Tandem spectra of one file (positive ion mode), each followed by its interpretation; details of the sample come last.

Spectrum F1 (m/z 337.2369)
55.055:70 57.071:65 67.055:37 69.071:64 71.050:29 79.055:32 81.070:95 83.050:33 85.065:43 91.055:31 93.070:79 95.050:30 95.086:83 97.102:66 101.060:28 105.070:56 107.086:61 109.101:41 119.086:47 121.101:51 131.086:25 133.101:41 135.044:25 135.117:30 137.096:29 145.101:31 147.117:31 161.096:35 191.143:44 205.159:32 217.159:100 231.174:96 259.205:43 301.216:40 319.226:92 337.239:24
The ion is C20H33O4+. Confidence 1.00. Collision energy 27.5.
Peak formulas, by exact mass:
337.239 precursor
319.226 C20H31O3+ (H2O lost)
301.216 C20H29O2+ (2 H2O lost)
259.205 C18H27O+ (C2H6O3 lost)
231.174 C16H23O+
217.159 C15H21O+
205.159 C14H21O+
191.143 C13H19O+
161.096 C11H13O+
147.117 C11H15+
145.101 C11H13+
137.096 C9H13O+
135.117 C10H15+
135.044 C8H7O2+
133.101 C10H13+
131.086 C10H11+
121.101 C9H13+
119.086 C9H11+
109.101 C8H13+
107.086 C8H11+
105.070 C8H9+
101.060 C5H9O2+
97.102 C7H13+
95.086 C7H11+
95.050 C6H7O+
93.070 C7H9+
91.055 C7H7+
85.065 C5H9O+
83.050 C5H7O+
81.070 C6H9+
79.055 C6H7+
71.050 C4H7O+
69.071 C5H9+
67.055 C5H7+
57.071 C4H9+
55.055 C4H7+

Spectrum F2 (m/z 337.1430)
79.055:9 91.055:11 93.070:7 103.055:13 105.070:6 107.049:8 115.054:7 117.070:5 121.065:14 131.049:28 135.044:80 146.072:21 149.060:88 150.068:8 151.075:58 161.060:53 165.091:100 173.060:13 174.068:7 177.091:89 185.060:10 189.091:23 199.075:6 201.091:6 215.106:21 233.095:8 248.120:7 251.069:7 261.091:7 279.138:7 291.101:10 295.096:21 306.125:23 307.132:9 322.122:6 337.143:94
The ion is C21H21O4+. Confidence 0.97. Collision energy 27.5.
Peak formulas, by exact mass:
337.143 precursor
307.132 C20H19O3+ (CH2O lost)
306.125 C20H18O3+•
295.096 C18H15O4+ (C3H6 lost)
291.101 C19H15O3+ (C2H6O lost)
279.138 C19H19O2+ (C2H2O2 lost)
261.091 C18H13O2+ (C3H8O2 lost)
233.095 C17H13O+
215.106 C14H15O2+
201.091 C13H13O2+
199.075 C13H11O2+
189.091 C12H13O2+
185.060 C12H9O2+
177.091 C11H13O2+
173.060 C11H9O2+
165.091 C10H13O2+
161.060 C10H9O2+
151.075 C9H11O2+
149.060 C9H9O2+
146.072 C10H10O+•
135.044 C8H7O2+
131.049 C9H7O+
121.065 C8H9O+
117.070 C9H9+
115.054 C9H7+
107.049 C7H7O+
105.070 C8H9+
103.055 C8H7+
93.070 C7H9+
91.055 C7H7+
79.055 C6H7+

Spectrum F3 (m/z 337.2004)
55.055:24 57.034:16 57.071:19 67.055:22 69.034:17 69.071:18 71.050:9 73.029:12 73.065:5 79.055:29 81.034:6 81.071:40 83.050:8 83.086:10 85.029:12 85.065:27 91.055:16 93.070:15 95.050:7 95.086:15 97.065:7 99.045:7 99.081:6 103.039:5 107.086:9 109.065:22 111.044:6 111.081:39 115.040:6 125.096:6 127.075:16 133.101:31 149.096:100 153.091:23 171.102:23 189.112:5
C19H29O5+; most likely C19H28O5 as [M+H]+. No structure assigned. Confidence 0.93. Collision energy 27.5.
Peak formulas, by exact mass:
189.112 C9H17O4+
171.102 C9H15O3+
153.091 C9H13O2+
149.096 C10H13O+
133.101 C10H13+
127.075 C7H11O2+
125.096 C8H13O+
115.040 C5H7O3+
111.081 C7H11O+
111.044 C6H7O2+
109.065 C7H9O+
107.086 C8H11+
103.039 C4H7O3+
99.081 C6H11O+
99.045 C5H7O2+
97.065 C6H9O+
95.086 C7H11+
95.050 C6H7O+
93.070 C7H9+
91.055 C7H7+
85.065 C5H9O+
85.029 C4H5O2+
83.086 C6H11+
83.050 C5H7O+
81.071 C6H9+
81.034 C5H5O+
79.055 C6H7+
73.065 C4H9O+
73.029 C3H5O2+
71.050 C4H7O+
69.071 C5H9+
69.034 C4H5O+
67.055 C5H7+
57.071 C4H9+
57.034 C3H5O+
55.055 C4H7+

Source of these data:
Source given for the study: Cinnamomum camphora
Instrument: Q Exactive
Study: Reference metabolome of Cinnamomum camphora, several tissues, redundant spectra removed
